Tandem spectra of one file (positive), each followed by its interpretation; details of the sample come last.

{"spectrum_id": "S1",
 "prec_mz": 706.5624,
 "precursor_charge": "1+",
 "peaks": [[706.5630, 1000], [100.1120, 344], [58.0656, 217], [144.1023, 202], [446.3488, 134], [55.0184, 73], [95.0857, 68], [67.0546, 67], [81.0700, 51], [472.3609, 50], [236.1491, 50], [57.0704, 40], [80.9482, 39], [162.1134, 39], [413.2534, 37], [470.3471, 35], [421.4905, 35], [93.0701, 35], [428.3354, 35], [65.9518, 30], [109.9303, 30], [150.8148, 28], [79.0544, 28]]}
[M+H]+ of DGTS 32:3, C42H75NO7 (rule-based lipid annotation). Only the total of carbons and double bonds is known. Elutes at 146 s.
Peaks:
55.0184 = C3H3O+
57.0704 = C4H9+
58.0656 = C3H8N+
67.0546 = C5H7+
79.0544 = C6H7+
81.0700 = C6H9+
93.0701 = C7H9+
95.0857 = C7H11+
100.1120 = C6H14N+
144.1023 = C7H14NO2+
162.1134 = C7H16NO3+
236.1491 = C10H22NO5+
413.2534 = C22H37O7+
428.3354 = C24H46NO5+
446.3488 = C24H48NO6+
470.3471 = C26H48NO6+
472.3609 = C26H50NO6+
706.5630 = precursor

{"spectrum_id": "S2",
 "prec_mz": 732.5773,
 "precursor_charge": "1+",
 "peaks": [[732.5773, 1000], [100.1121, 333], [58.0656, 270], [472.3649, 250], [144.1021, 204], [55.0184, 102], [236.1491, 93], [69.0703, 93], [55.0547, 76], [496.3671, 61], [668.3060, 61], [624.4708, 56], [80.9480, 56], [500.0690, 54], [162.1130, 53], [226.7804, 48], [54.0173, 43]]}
DGTS 34:4, C44H77NO7, [M+H]+; DGTS or DGTA betaine lipid by its class-specific fragments. Elutes at 147 s.
Peaks:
55.0184 = C3H3O+
55.0547 = C4H7+
58.0656 = C3H8N+
69.0703 = C5H9+
100.1121 = C6H14N+
144.1021 = C7H14NO2+
162.1130 = C7H16NO3+
236.1491 = C10H22NO5+
472.3649 = C26H50NO6+
732.5773 = precursor

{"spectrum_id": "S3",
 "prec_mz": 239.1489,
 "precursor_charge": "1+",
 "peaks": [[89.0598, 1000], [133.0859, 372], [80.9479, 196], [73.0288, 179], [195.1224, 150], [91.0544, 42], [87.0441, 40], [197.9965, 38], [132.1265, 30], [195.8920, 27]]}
The ion is C10H23O6+. Likely class: Organooxygen compounds. May be an in-source fragment. Confidence 0.99. Elutes at 153 s.
Peaks:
73.0288 = C3H5O2+
89.0598 = C4H9O2+
91.0544 = C7H7+
133.0859 = C6H13O3+
195.1224 = C8H19O5+ (C2H4O lost)

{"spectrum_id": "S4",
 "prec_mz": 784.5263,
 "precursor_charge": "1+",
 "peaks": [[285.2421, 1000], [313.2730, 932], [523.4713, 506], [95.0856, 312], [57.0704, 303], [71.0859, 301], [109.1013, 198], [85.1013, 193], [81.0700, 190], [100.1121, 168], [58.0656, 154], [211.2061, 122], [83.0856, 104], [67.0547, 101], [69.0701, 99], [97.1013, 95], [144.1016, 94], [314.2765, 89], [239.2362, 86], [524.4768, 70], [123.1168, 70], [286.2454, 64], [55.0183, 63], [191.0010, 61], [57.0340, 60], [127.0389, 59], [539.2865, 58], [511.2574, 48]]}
The ion is C39H78NO12S+. Likely class: Glycerolipids. Confidence 1.00. Elutes at 154 s.
Peaks:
55.0183 = C3H3O+
57.0340 = C3H5O+
57.0704 = C4H9+
67.0547 = C5H7+
69.0701 = C5H9+
71.0859 = C5H11+
81.0700 = C6H9+
83.0856 = C6H11+
85.1013 = C6H13+
95.0856 = C7H11+
97.1013 = C7H13+
109.1013 = C8H13+
123.1168 = C9H15+
127.0389 = C6H7O3+
191.0010 = C6H7O5S+
211.2061 = C14H27O+
239.2362 = C16H31O+
285.2421 = C17H33O3+
313.2730 = C19H37O3+
511.2574 = C23H43O10S+
523.4713 = C33H63O4+
539.2865 = C25H47O10S+

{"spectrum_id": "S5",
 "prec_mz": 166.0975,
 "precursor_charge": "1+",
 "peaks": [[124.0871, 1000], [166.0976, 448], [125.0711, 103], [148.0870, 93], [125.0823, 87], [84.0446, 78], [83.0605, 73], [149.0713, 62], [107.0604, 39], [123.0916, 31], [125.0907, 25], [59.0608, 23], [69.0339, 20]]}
The ion is C8H12N3O+. Confidence 0.99. Elutes at 155 s.
Peaks:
83.0605 = C4H7N2+ (C4H5NO lost)
84.0446 = C4H6NO+ (C4H6N2 lost)
124.0871 = C6H10N3+ (C2H2O lost)
125.0711 = C6H9N2O+ (C2H3N lost)
148.0870 = C8H10N3+ (H2O lost)
149.0713 = C8H9N2O+ (NH3 lost)
166.0976 = precursor

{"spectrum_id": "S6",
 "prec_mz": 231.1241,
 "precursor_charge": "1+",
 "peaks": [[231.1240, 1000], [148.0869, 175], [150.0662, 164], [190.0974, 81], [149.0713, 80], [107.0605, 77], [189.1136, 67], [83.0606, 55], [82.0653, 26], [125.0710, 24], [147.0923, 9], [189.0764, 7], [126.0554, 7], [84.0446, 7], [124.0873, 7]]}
The ion is C12H15N4O+. Confidence 1.00. Elutes at 163 s.
Peaks:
82.0653 = C5H8N+
83.0606 = C4H7N2+
107.0605 = C6H7N2+
125.0710 = C6H9N2O+
147.0923 = C9H11N2+ (C3H4N2O lost)
148.0869 = C8H10N3+ (C4H5NO lost)
149.0713 = C8H9N2O+ (C4H6N2 lost)
150.0662 = C7H8N3O+ (C5H7N lost)
189.0764 = C9H9N4O+ (C3H6 lost)
189.1136 = C10H13N4+ (C2H2O lost)
190.0974 = C10H12N3O+ (C2H3N lost)
231.1240 = precursor

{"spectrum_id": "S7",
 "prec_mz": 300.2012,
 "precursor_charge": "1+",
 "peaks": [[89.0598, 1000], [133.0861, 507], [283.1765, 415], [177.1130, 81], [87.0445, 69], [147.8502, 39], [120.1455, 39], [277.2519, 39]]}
Best structure, with high confidence: Hexaethylene glycol, OCCOCCOCCOCCOCCOCCO (C12H26O7, [M+NH4]+). Likely class: Organooxygen compounds. Confidence 0.94. Elutes at 164 s.
Chance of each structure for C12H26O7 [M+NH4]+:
Hexaethylene glycol, OCCOCCOCCOCCOCCOCCO 0.94
something else 0.06
Peaks:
87.0445 = C4H7O2+
89.0598 = C4H9O2+ (piece *CCOCCO)
133.0861 = C6H13O3+ (piece *CCOCCOCCO)
283.1765 = C12H27O7+ (NH3 lost)

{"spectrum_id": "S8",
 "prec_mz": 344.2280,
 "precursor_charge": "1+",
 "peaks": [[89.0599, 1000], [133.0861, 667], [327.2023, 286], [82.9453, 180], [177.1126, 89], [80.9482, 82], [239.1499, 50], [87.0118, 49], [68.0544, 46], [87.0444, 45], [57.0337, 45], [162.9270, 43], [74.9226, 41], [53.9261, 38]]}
Best structure, with high confidence: heptaethylene glycol, OCCOCCOCCOCCOCCOCCOCCO (C14H30O8, [M+NH4]+). Confidence 0.93. Elutes at 164 s.
Chance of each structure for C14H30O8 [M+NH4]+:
heptaethylene glycol, OCCOCCOCCOCCOCCOCCOCCO 0.93
something else 0.07
Peaks:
57.0337 = C3H5O+
87.0444 = C4H7O2+
89.0599 = C4H9O2+ (piece *CCOCCO)
133.0861 = C6H13O3+ (piece *CCOCCOCCO)
177.1126 = C8H17O4+ (piece *CCOCCOCCOCCO)
239.1499 = C10H23O6+ (piece *OCCOCCOCCOCCOCCO)
327.2023 = C14H31O8+ (NH3 lost)

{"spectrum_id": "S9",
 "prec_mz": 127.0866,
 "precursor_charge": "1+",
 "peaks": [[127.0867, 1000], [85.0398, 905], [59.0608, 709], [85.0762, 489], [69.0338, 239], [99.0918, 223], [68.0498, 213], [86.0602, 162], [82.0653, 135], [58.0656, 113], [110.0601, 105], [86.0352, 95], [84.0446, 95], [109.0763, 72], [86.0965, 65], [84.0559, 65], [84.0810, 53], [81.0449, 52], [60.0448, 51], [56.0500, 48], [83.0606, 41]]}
The ion is C6H11N2O+. Confidence 1.00. Elutes at 165 s.
Peaks:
56.0500 = C3H6N+ (C3H5NO lost)
58.0656 = C3H8N+ (C3H3NO lost)
59.0608 = C2H7N2+ (C4H4O lost)
60.0448 = C2H6NO+ (C4H5N lost)
68.0498 = C4H6N+ (C2H5NO lost)
69.0338 = C4H5O+ (C2H6N2 lost)
81.0449 = C4H5N2+ (C2H6O lost)
82.0653 = C5H8N+ (CH3NO lost)
83.0606 = C4H7N2+ (C2H4O lost)
84.0446 = C4H6NO+ (C2H5N lost)
84.0810 = C5H10N+ (HNCO lost)
85.0398 = C3H5N2O+ (C3H6 lost)
85.0762 = C4H9N2+ (C2H2O lost)
86.0602 = C4H8NO+ (C2H3N lost)
99.0918 = C5H11N2+ (CO lost)
109.0763 = C6H9N2+ (H2O lost)
110.0601 = C6H8NO+ (NH3 lost)
127.0867 = precursor

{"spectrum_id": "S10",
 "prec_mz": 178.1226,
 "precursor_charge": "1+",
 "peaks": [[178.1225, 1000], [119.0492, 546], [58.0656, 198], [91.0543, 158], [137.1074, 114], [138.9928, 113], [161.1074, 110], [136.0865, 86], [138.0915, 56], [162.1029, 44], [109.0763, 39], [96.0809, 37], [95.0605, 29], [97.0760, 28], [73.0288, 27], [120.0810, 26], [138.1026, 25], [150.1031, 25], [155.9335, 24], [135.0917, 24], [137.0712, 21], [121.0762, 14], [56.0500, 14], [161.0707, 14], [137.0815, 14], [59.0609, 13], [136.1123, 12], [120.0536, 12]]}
The ion is C11H16NO+. Confidence 1.00. Elutes at 168 s.
Chance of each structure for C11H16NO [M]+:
(2-formylphenyl)methyl-trimethylazanium, C[N+](C)(C)Cc1ccccc1C=O 0.08
(3-formylphenyl)methyl-trimethylazanium, C[N+](C)(C)Cc1cccc(C=O)c1 0.05
something else 0.87
Peaks:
58.0656 = C3H8N+
91.0543 = C7H7+ (C4H9NO lost)
96.0809 = C6H10N+ (C5H6O lost)
119.0492 = C8H7O+ (C3H9N lost)
120.0810 = C8H10N+ (C3H6O lost)
138.0915 = C8H12NO+ (C3H4 lost)
178.1225 = precursor

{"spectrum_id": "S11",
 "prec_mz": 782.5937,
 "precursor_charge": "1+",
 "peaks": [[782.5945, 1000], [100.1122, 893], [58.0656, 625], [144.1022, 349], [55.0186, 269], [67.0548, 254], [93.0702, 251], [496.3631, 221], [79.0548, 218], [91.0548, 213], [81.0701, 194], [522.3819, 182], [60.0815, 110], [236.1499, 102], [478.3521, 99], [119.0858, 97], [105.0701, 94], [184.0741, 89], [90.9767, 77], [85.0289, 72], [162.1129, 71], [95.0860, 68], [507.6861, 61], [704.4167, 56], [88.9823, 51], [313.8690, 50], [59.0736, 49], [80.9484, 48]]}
Fragments are those of a DGTS or DGTA betaine lipid. Mass fits DGTS 38:7, C48H79NO7, as [M+H]+. Sum composition; the individual chains are not resolved. Elutes at 170 s.
Peaks:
55.0186 = C3H3O+
58.0656 = C3H8N+
67.0548 = C5H7+
79.0548 = C6H7+
81.0701 = C6H9+
85.0289 = C4H5O2+
91.0548 = C7H7+
93.0702 = C7H9+
95.0860 = C7H11+
100.1122 = C6H14N+
105.0701 = C8H9+
119.0858 = C9H11+
144.1022 = C7H14NO2+
162.1129 = C7H16NO3+
236.1499 = C10H22NO5+
478.3521 = C28H48NO5+
496.3631 = C28H50NO6+
522.3819 = C30H52NO6+
782.5945 = precursor

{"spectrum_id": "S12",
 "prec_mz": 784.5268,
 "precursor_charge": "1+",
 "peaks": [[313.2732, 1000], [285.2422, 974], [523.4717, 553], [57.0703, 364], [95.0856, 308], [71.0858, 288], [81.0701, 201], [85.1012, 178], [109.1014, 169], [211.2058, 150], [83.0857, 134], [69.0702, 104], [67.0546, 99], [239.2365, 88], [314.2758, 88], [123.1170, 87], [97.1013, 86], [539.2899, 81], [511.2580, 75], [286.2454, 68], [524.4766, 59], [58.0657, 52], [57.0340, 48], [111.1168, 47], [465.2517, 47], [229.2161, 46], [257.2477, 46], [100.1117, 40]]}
SQDG 14:0_16:0, C39H74O12S, [M+NH4]+; sulfoquinovosyldiacylglycerol by its class-specific fragments. Branching and the place of the chain on the backbone are not determined. Elutes at 175 s.
Peaks:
57.0340 = C3H5O+
57.0703 = C4H9+
58.0657 = C3H8N+
67.0546 = C5H7+
69.0702 = C5H9+
71.0858 = C5H11+
81.0701 = C6H9+
83.0857 = C6H11+
85.1012 = C6H13+
95.0856 = C7H11+
97.1013 = C7H13+
109.1014 = C8H13+
111.1168 = C8H15+
123.1170 = C9H15+
211.2058 = C14H27O+
229.2161 = C14H29O2+
239.2365 = C16H31O+
257.2477 = C16H33O2+
285.2422 = C17H33O3+
313.2732 = C19H37O3+
465.2517 = C22H41O8S+
511.2580 = C23H43O10S+
523.4717 = C33H63O4+
539.2899 = C25H47O10S+

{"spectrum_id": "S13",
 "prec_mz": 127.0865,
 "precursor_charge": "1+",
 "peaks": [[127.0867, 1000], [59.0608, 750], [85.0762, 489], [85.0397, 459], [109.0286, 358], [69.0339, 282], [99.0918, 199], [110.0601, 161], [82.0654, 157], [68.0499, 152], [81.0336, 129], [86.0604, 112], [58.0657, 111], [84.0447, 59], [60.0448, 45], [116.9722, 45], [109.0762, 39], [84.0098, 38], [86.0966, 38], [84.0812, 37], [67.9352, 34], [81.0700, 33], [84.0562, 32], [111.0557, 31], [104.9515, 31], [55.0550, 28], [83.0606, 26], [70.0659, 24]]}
The ion is C6H11N2O+. Confidence 1.00. Elutes at 176 s.
Peaks:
58.0657 = C3H8N+ (C3H3NO lost)
59.0608 = C2H7N2+ (C4H4O lost)
60.0448 = C2H6NO+ (C4H5N lost)
68.0499 = C4H6N+ (C2H5NO lost)
69.0339 = C4H5O+ (C2H6N2 lost)
81.0336 = C5H5O+ (CH6N2 lost)
82.0654 = C5H8N+ (CH3NO lost)
84.0447 = C4H6NO+ (C2H5N lost)
84.0812 = C5H10N+ (HNCO lost)
85.0397 = C3H5N2O+ (C3H6 lost)
85.0762 = C4H9N2+ (C2H2O lost)
86.0604 = C4H8NO+ (C2H3N lost)
99.0918 = C5H11N2+ (CO lost)
109.0762 = C6H9N2+ (H2O lost)
110.0601 = C6H8NO+ (NH3 lost)
111.0557 = C5H7N2O+ (CH4 lost)
127.0867 = precursor

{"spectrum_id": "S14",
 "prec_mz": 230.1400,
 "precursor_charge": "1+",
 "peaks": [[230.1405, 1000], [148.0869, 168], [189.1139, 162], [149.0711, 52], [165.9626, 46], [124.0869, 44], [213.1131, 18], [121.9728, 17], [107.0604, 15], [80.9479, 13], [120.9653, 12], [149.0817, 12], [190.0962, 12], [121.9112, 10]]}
The ion is C12H16N5+. Confidence 0.94. Elutes at 178 s.
Peaks:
107.0604 = C6H7N2+
124.0869 = C6H10N3+
148.0869 = C8H10N3+ (C4H6N2 lost)
149.0817 = C7H9N4+ (C5H7N lost)
189.1139 = C10H13N4+ (C2H3N lost)
213.1131 = C12H13N4+ (NH3 lost)
230.1405 = precursor

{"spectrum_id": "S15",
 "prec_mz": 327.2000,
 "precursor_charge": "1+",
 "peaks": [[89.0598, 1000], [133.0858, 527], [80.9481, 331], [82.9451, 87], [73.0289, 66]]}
Best structure, with high confidence: heptaethylene glycol, OCCOCCOCCOCCOCCOCCOCCO (C14H30O8, [M+H]+). Confidence 0.95. Elutes at 184 s.
Chance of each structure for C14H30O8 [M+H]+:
heptaethylene glycol, OCCOCCOCCOCCOCCOCCOCCO 0.95
something else 0.05
Peaks:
73.0289 = C3H5O2+
89.0598 = C4H9O2+ (piece *CCOCCO)
133.0858 = C6H13O3+ (piece *CCOCCOCCO)

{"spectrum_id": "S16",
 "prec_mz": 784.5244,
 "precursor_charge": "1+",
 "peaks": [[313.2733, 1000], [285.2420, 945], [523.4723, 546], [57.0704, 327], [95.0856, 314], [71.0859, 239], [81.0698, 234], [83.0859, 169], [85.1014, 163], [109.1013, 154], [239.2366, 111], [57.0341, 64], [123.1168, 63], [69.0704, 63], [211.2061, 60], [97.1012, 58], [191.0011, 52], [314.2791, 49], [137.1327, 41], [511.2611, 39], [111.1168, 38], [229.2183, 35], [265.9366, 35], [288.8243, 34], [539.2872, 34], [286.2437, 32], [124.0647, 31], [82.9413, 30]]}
[M+NH4]+ of SQDG 14:0_16:0, C39H74O12S (rule-based lipid annotation). Elutes at 186 s.
Peaks:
57.0341 = C3H5O+
57.0704 = C4H9+
69.0704 = C5H9+
71.0859 = C5H11+
81.0698 = C6H9+
83.0859 = C6H11+
85.1014 = C6H13+
95.0856 = C7H11+
97.1012 = C7H13+
109.1013 = C8H13+
123.1168 = C9H15+
137.1327 = C10H17+
191.0011 = C6H7O5S+
211.2061 = C14H27O+
239.2366 = C16H31O+
285.2420 = C17H33O3+
313.2733 = C19H37O3+
523.4723 = C33H63O4+

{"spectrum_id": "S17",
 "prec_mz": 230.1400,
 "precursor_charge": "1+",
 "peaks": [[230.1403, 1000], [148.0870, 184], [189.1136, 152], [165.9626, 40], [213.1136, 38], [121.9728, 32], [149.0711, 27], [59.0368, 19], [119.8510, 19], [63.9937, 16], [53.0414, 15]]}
The ion is C12H16N5+. Confidence 0.94. Elutes at 189 s.
Peaks:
148.0870 = C8H10N3+ (C4H6N2 lost)
189.1136 = C10H13N4+ (C2H3N lost)
213.1136 = C12H13N4+ (NH3 lost)
230.1403 = precursor

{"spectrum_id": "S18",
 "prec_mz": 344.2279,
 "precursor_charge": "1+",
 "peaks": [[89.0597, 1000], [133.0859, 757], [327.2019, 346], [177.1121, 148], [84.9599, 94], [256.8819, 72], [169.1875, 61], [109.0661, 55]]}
Best structure, with high confidence: heptaethylene glycol, OCCOCCOCCOCCOCCOCCOCCO (C14H30O8, [M+NH4]+). Likely class: Organooxygen compounds. Confidence 0.94. Elutes at 193 s.
Chance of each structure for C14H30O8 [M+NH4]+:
heptaethylene glycol, OCCOCCOCCOCCOCCOCCOCCO 0.94
something else 0.06
Peaks:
89.0597 = C4H9O2+ (piece *CCOCCO)
133.0859 = C6H13O3+ (piece *CCOCCOCCO)
177.1121 = C8H17O4+ (piece *CCOCCOCCOCCO)
327.2019 = C14H31O8+ (NH3 lost)

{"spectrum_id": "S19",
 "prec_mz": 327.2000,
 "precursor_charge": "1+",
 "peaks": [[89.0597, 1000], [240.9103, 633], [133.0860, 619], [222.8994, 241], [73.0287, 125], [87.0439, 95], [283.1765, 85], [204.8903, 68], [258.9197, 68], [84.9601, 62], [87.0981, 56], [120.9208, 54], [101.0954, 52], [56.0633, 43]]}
Best structure, with high confidence: heptaethylene glycol, OCCOCCOCCOCCOCCOCCOCCO (C14H30O8, [M+H]+). Likely class: Organooxygen compounds. Confidence 0.93. Elutes at 195 s.
Chance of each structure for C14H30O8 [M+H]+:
heptaethylene glycol, OCCOCCOCCOCCOCCOCCOCCO 0.93
something else 0.07
Peaks:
73.0287 = C3H5O2+
87.0439 = C4H7O2+
89.0597 = C4H9O2+ (piece *CCOCCO)
101.0954 = C6H13O+
133.0860 = C6H13O3+ (piece *CCOCCOCCO)
283.1765 = C12H27O7+ (C2H4O lost)

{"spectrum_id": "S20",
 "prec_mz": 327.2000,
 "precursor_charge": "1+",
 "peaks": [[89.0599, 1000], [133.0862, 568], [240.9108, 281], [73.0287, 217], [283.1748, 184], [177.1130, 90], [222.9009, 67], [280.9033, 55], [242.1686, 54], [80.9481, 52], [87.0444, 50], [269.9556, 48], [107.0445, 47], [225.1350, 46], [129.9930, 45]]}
Best structure, with high confidence: heptaethylene glycol, OCCOCCOCCOCCOCCOCCOCCO (C14H30O8, [M+H]+). Likely class: Organooxygen compounds. Confidence 0.97. Elutes at 216 s.
Chance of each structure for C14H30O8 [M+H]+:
heptaethylene glycol, OCCOCCOCCOCCOCCOCCOCCO 0.97
something else 0.03
Peaks:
73.0287 = C3H5O2+
87.0444 = C4H7O2+
89.0599 = C4H9O2+ (piece *CCOCCO)
133.0862 = C6H13O3+ (piece *CCOCCOCCO)
177.1130 = C8H17O4+ (piece *CCOCCOCCOCCO)
283.1748 = C12H27O7+ (C2H4O lost)

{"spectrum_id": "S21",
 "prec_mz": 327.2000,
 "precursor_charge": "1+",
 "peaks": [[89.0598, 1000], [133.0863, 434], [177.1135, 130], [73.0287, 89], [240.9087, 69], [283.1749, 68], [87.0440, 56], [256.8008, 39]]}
Best structure, with high confidence: heptaethylene glycol, OCCOCCOCCOCCOCCOCCOCCO (C14H30O8, [M+H]+). Likely class: Organooxygen compounds. Confidence 0.99. Elutes at 226 s.
Chance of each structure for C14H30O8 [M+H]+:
heptaethylene glycol, OCCOCCOCCOCCOCCOCCOCCO 0.99
something else 0.01
Peaks:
73.0287 = C3H5O2+
87.0440 = C4H7O2+
89.0598 = C4H9O2+ (piece *CCOCCO)
133.0863 = C6H13O3+ (piece *CCOCCOCCO)
283.1749 = C12H27O7+ (C2H4O lost)

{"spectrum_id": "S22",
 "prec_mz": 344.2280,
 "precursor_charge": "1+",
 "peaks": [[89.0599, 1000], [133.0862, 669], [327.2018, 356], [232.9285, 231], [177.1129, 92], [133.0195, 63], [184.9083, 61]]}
Best structure, with high confidence: heptaethylene glycol, OCCOCCOCCOCCOCCOCCOCCO (C14H30O8, [M+NH4]+). Likely class: Organooxygen compounds. Confidence 0.94. Elutes at 231 s.
Chance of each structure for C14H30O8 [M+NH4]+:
heptaethylene glycol, OCCOCCOCCOCCOCCOCCOCCO 0.94
something else 0.06
Peaks:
89.0599 = C4H9O2+ (piece *CCOCCO)
133.0862 = C6H13O3+ (piece *CCOCCOCCO)
177.1129 = C8H17O4+ (piece *CCOCCOCCOCCO)
327.2018 = C14H31O8+ (NH3 lost)

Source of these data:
Acquired on: Q Exactive
Run type: blank
Method: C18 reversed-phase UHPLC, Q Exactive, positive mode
Dataset: EMP 500 Metabolomics
Accession: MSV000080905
